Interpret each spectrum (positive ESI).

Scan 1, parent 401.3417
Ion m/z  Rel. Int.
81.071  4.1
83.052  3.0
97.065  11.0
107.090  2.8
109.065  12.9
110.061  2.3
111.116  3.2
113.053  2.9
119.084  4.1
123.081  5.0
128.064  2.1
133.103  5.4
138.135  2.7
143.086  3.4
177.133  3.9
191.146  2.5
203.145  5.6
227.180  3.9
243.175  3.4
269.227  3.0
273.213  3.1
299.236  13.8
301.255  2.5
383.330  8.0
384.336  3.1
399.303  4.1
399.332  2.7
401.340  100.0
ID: Composition C27H45O2+; not identified further. Likely class: Steroids and steroid derivatives. It comes off at 584 s.
Assigned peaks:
- 401.340: C27H45O2+ (precursor)
- 383.330: C27H43O+ loss of H2O
- 301.255: C21H33O+ loss of C6H12O
- 299.236: C21H31O+ loss of C6H14O
- 269.227: C20H29+ loss of C7H16O2
- 243.175: C17H23O+ loss of C10H22O
- 227.180: C17H23+ loss of C10H22O2
- 143.086: C11H11+
- 133.103: C10H13+
- 123.081: C8H11O+
- 111.116: C8H15+
- 109.065: C7H9O+
- 97.065: C6H9O+
- 81.071: C6H9+

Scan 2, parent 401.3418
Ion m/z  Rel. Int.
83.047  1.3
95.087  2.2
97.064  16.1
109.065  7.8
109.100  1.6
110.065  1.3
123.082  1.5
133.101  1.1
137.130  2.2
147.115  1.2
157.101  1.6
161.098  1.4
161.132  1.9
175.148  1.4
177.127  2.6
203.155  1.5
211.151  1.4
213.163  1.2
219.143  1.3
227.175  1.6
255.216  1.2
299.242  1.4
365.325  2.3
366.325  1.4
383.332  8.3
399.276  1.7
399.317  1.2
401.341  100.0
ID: Composition C27H45O2+; not identified further. Likely class: Steroids and steroid derivatives. It comes off at 586 s.
Structure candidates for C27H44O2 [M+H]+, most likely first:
- 0.10 7-alpha-hydroxy-4-cholesten-3-one, CC(C)CCCC(C)C1CCC2C3C(O)CC4=CC(=O)CCC4(C)C3CCC12C
- 0.08 alfacalcidol, C=C1C(=CC=C2CCCC3(C)C2CCC3C(C)CCCC(C)C)CC(O)CC1O
- 0.08 CC(C)CCCC(C)C1(O)CCC2C3CCC4=CC(=O)CCC4(C)C3CCC21C
- 0.06 CC(C)CCCC(C)C1CCC2C3CC(O)C4=CC(=O)CCC4(C)C3CCC12C
- 0.05 CC(C)CCCC(C)C1CCC2C3CCC4=CC(=O)CCC4(C)C3C(O)CC12C
- 0.63 not listed
Assigned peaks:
- 401.341: C27H45O2+ (precursor)
- 383.332: C27H43O+ loss of H2O
- 213.163: C16H21+ loss of C11H24O2
- 177.127: C12H17O+
- 175.148: C13H19+
- 161.132: C12H17+
- 157.101: C12H13+
- 133.101: C10H13+
- 123.082: C8H11O+
- 109.065: C7H9O+
- 97.064: C6H9O+

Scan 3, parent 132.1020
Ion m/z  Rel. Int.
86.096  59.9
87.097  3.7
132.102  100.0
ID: Likely formula C6H13NO2 ([M+H]+, ion C6H14NO2+). Likely class: Carboxylic acids and derivatives. It comes off at 639 s.
Structure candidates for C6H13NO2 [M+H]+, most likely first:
- 0.30 Isoleucine, CCC(C)C(N)C(=O)O
- 0.05 Leucine, CC(C)CC(N)C(=O)O
- 0.65 not listed
Assigned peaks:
- 132.102: C6H14NO2+ (precursor)
- 86.096: C5H12N+ loss of CH2O2

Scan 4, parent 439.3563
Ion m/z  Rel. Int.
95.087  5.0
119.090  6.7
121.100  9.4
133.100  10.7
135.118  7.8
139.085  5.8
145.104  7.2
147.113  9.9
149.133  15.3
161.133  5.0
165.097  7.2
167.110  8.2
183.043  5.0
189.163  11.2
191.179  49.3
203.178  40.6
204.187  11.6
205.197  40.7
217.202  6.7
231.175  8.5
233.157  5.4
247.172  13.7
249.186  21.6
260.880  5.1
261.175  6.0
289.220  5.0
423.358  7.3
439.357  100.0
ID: Composition C30H47O2+; not identified further. Likely class: Prenol lipids. It comes off at 632 s.
Assigned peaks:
- 439.357: C30H47O2+ (precursor)
- 249.186: C16H25O2+ loss of C14H22
- 231.175: C16H23O+
- 205.197: C15H25+
- 203.178: C15H23+
- 191.179: C14H23+
- 189.163: C14H21+
- 161.133: C12H17+
- 149.133: C11H17+
- 135.118: C10H15+
- 133.100: C10H13+
- 121.100: C9H13+
- 95.087: C7H11+

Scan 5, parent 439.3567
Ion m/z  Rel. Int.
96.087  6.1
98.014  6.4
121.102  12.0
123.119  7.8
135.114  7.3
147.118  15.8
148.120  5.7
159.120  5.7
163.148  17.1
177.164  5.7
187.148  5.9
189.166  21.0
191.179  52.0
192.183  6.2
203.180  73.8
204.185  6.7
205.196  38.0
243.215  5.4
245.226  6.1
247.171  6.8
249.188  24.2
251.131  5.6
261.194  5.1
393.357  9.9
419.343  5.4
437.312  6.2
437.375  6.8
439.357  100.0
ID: Composition C30H47O2+; not identified further. Likely class: Prenol lipids. It comes off at 633 s.
Assigned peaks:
- 439.357: C30H47O2+ (precursor)
- 247.171: C16H23O2+ loss of C14H24
- 245.226: C18H29+ loss of C12H18O2
- 205.196: C15H25+
- 203.180: C15H23+
- 191.179: C14H23+
- 187.148: C14H19+
- 177.164: C13H21+
- 163.148: C12H19+
- 147.118: C11H15+
- 121.102: C9H13+

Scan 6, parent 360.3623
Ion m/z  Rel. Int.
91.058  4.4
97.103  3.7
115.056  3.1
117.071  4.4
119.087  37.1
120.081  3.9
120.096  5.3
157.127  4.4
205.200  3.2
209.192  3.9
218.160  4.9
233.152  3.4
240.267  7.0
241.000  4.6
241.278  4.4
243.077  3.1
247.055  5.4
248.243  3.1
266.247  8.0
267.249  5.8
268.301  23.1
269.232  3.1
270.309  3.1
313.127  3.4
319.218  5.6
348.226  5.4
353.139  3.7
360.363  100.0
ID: Composition C25H46N+; not identified further. Likely class: Benzene and substituted derivatives. It comes off at 596 s.
Assigned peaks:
- 360.363: C25H46N+ (precursor)
- 268.301: C18H38N+ loss of C7H8
- 240.267: C16H34N+ loss of C9H12
- 120.081: C8H10N+
- 119.087: C9H11+
- 117.071: C9H9+
- 97.103: C7H13+

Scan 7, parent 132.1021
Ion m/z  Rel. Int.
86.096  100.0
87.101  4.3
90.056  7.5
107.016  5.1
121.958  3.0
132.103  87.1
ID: Likely formula C6H13NO2 ([M+H]+, ion C6H14NO2+). Likely class: Carboxylic acids and derivatives. It comes off at 607 s.
Structure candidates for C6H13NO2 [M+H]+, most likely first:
- 0.27 Leucine, CC(C)CC(N)C(=O)O
- 0.06 Isoleucine, CCC(C)C(N)C(=O)O
- 0.67 not listed
Assigned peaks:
- 132.103: C6H14NO2+ (precursor)
- 90.056: C3H8NO2+ loss of C3H6
- 86.096: C5H12N+ loss of CH2O2

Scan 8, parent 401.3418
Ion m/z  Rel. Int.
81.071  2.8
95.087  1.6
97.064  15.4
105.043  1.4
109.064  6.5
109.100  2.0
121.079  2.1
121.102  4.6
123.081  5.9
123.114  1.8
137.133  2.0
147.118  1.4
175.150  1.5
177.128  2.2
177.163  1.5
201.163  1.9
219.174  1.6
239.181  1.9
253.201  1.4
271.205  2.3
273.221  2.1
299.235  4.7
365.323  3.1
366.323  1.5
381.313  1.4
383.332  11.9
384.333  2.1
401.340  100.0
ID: Composition C27H45O2+; not identified further. Likely class: Steroids and steroid derivatives. It comes off at 585 s.
Assigned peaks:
- 401.340: C27H45O2+ (precursor)
- 383.332: C27H43O+ loss of H2O
- 365.323: C27H41+ loss of 2 H2O
- 299.235: C21H31O+ loss of C6H14O
- 273.221: C19H29O+ loss of C8H16O
- 271.205: C19H27O+ loss of C8H18O
- 219.174: C15H23O+ loss of C12H22O
- 201.163: C15H21+
- 177.163: C13H21+
- 177.128: C12H17O+
- 175.150: C13H19+
- 147.118: C11H15+
- 137.133: C10H17+
- 123.081: C8H11O+
- 121.102: C9H13+
- 109.100: C8H13+
- 109.064: C7H9O+
- 97.064: C6H9O+
- 95.087: C7H11+
- 81.071: C6H9+

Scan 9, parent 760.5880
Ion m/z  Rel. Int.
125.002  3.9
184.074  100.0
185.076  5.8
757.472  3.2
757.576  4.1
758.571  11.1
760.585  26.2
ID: Fragments are those of a phosphatidylcholine. Mass fits PC 34:1, C42H82NO8P, as [M+H]+. Only the total of carbons and double bonds is known. It comes off at 644 s.
Assigned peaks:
- 760.585: C42H83NO8P+ (precursor)
- 184.074: C5H15NO4P+

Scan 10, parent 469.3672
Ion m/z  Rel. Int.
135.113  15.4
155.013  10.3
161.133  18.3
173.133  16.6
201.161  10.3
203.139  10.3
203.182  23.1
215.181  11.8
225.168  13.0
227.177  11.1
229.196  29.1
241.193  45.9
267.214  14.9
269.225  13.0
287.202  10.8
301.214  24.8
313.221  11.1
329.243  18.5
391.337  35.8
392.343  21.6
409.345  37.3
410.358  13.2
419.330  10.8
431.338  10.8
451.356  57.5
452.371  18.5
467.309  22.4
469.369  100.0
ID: Composition C31H49O3+; not identified further. It comes off at 590 s.
Assigned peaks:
- 469.369: C31H49O3+ (precursor)
- 451.356: C31H47O2+ loss of H2O
- 419.330: C30H43O+ loss of CH6O2
- 409.345: C29H45O+ loss of C2H4O2
- 391.337: C29H43+ loss of C2H6O3
- 287.202: C19H27O2+ loss of C12H22O
- 269.225: C20H29+
- 241.193: C18H25+
- 229.196: C17H25+
- 215.181: C16H23+
- 173.133: C13H17+
- 161.133: C12H17+

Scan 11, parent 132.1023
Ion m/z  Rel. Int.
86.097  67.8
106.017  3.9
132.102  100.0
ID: Likely formula C6H13NO2 ([M+H]+, ion C6H14NO2+). Likely class: Carboxylic acids and derivatives. It comes off at 643 s.
Structure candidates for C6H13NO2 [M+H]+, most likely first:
- 0.30 Isoleucine, CCC(C)C(N)C(=O)O
- 0.05 Leucine, CC(C)CC(N)C(=O)O
- 0.65 not listed
Assigned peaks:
- 132.102: C6H14NO2+ (precursor)
- 86.097: C5H12N+ loss of CH2O2

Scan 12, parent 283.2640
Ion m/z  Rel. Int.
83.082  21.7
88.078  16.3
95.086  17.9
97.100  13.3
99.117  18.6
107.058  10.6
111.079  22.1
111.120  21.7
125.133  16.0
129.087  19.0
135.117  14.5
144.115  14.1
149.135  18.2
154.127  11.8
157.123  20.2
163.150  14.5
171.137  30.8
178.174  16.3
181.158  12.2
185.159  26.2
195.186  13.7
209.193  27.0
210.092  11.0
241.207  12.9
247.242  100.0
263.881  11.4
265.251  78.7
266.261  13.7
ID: Composition C18H35O2+; not identified further. It comes off at 625 s.
Assigned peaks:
- 265.251: C18H33O+ loss of H2O
- 247.242: C18H31+ loss of 2 H2O
- 181.158: C12H21O+ loss of C6H14O
- 171.137: C10H19O2+ loss of C8H16
- 157.123: C9H17O2+ loss of C9H18
- 135.117: C10H15+ loss of C8H20O2
- 125.133: C9H17+ loss of C9H18O2
- 111.079: C7H11O+ loss of C11H24O
- 99.117: C7H15+ loss of C11H20O2
- 97.100: C7H13+ loss of C11H22O2
- 95.086: C7H11+ loss of C11H24O2

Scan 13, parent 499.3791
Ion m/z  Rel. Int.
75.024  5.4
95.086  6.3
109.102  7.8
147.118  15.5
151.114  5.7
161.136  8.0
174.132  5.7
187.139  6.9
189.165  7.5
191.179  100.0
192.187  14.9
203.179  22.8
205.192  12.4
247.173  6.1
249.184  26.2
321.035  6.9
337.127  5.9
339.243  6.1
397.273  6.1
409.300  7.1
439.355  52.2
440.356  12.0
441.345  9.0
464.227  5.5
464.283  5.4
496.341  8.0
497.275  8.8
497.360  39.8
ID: Composition C32H51O4+; not identified further. Likely class: Prenol lipids. It comes off at 642 s.
Assigned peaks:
- 439.355: C30H47O2+ loss of C2H4O2
- 397.273: C26H37O3+ loss of C6H14O
- 249.184: C16H25O2+
- 203.179: C15H23+
- 191.179: C14H23+
- 189.165: C14H21+
- 147.118: C11H15+
- 109.102: C8H13+
- 95.086: C7H11+

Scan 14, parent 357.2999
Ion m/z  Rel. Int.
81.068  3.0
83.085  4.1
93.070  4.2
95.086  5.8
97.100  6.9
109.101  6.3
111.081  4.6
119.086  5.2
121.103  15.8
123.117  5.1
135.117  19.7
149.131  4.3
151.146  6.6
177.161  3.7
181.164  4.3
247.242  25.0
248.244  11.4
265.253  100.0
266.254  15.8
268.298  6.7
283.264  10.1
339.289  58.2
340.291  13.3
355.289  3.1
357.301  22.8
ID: Level 3: C21H40O4 | [M+H]+ | MG 18:1 or isomer. The chain is known only by its carbons and double bonds. Compound class: monoacylglycerol. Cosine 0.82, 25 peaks. It comes off at 578 s.
Assigned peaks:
- 357.301: C21H41O4+ (precursor)
- 339.289: C21H39O3+ loss of H2O
- 283.264: C18H35O2+ loss of C3H6O2
- 265.253: C18H33O+ loss of C3H8O3
- 247.242: C18H31+ loss of C3H10O4
- 135.117: C10H15+
- 123.117: C9H15+
- 111.081: C7H11O+
- 109.101: C8H13+
- 97.100: C7H13+
- 95.086: C7H11+
- 93.070: C7H9+
- 83.085: C6H11+

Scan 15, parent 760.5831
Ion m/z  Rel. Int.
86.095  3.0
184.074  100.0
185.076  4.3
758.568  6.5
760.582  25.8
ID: Lipid: PC 34:1 (C42H82NO8P, [M+H]+). Only the total of carbons and double bonds is known. It comes off at 672 s.
Assigned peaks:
- 760.582: C42H83NO8P+ (precursor)
- 184.074: C5H15NO4P+

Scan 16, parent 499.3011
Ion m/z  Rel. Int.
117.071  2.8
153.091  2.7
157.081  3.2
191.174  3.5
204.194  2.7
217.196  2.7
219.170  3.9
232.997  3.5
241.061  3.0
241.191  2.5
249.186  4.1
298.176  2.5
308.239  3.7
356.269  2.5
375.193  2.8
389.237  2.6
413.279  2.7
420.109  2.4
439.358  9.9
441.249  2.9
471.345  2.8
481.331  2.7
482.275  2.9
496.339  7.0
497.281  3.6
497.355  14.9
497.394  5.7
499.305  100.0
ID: Unassigned. It comes off at 651 s.

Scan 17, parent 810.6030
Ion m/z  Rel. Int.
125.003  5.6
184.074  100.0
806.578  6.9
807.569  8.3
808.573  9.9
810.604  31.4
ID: PC 38:4, C46H84NO8P, [M+H]+; phosphatidylcholine by its class-specific fragments. It comes off at 650 s.
Assigned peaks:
- 810.604: C46H85NO8P+ (precursor)
- 184.074: C5H15NO4P+

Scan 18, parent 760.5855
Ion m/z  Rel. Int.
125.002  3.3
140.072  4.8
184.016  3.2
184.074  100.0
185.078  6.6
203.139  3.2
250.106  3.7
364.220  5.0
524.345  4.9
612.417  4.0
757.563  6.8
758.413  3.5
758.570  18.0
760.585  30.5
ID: PC 34:1, C42H82NO8P, [M+H]+; phosphatidylcholine by its class-specific fragments. Sum composition; the individual chains are not resolved. It comes off at 643 s.
Assigned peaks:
- 760.585: C42H83NO8P+ (precursor)
- 184.074: C5H15NO4P+
- 140.072: C7H10NO2+

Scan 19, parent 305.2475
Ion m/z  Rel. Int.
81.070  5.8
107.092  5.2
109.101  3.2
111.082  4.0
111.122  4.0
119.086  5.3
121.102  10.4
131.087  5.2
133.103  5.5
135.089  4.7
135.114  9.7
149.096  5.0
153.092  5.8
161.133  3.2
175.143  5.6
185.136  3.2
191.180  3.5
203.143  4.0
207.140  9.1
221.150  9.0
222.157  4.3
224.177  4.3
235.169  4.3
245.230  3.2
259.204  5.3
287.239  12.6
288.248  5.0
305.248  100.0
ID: Composition C20H33O2+; not identified further. It comes off at 582 s.
Assigned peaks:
- 305.248: C20H33O2+ (precursor)
- 287.239: C20H31O+ loss of H2O
- 259.204: C18H27O+ loss of C2H6O
- 235.169: C15H23O2+ loss of C5H10
- 207.140: C13H19O2+ loss of C7H14
- 203.143: C14H19O+ loss of C6H14O
- 191.180: C14H23+ loss of C6H10O2
- 161.133: C12H17+ loss of C8H16O2
- 153.092: C9H13O2+ loss of C11H20
- 149.096: C10H13O+ loss of C10H20O
- 121.102: C9H13+ loss of C11H20O2
- 119.086: C9H11+ loss of C11H22O2
- 111.082: C7H11O+ loss of C13H22O
- 109.101: C8H13+ loss of C12H20O2
- 81.070: C6H9+

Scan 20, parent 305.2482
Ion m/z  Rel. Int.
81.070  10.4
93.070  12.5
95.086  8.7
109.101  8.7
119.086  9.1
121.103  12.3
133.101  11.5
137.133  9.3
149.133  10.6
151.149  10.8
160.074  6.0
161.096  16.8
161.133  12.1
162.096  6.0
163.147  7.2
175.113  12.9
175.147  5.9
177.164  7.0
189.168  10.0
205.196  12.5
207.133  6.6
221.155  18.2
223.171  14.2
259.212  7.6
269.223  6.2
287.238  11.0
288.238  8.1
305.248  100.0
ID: Composition C20H33O2+; not identified further. It comes off at 580 s.
Assigned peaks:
- 305.248: C20H33O2+ (precursor)
- 287.238: C20H31O+ loss of H2O
- 223.171: C14H23O2+ loss of C6H10
- 221.155: C14H21O2+ loss of C6H12
- 205.196: C15H25+ loss of C5H8O2
- 177.164: C13H21+ loss of C7H12O2
- 175.113: C12H15O+ loss of C8H18O
- 163.147: C12H19+ loss of C8H14O2
- 161.133: C12H17+ loss of C8H16O2
- 161.096: C11H13O+ loss of C9H20O
- 151.149: C11H19+ loss of C9H14O2
- 149.133: C11H17+ loss of C9H16O2
- 137.133: C10H17+ loss of C10H16O2
- 133.101: C10H13+ loss of C10H20O2
- 119.086: C9H11+ loss of C11H22O2
- 109.101: C8H13+ loss of C12H20O2
- 95.086: C7H11+
- 93.070: C7H9+
- 81.070: C6H9+

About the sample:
Species: Mus musculus
Acquired on: maXis
Study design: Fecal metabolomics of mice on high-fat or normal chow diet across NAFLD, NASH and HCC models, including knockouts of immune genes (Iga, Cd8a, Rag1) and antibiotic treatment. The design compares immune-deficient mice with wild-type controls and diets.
Sample: extract: ethanol-water (9:1); time: 11 months; material: feces; method: reverse phase C18, ESI positive, maXis Impact HD; treatment: high-fat diet; strain: C57Bl/6; genotype: Iga knockout; antibiotics: ampicillin, vancomycin, neomycin, metronidazole; health: NASH, obesity, HCC, no IgA, ABX
Study: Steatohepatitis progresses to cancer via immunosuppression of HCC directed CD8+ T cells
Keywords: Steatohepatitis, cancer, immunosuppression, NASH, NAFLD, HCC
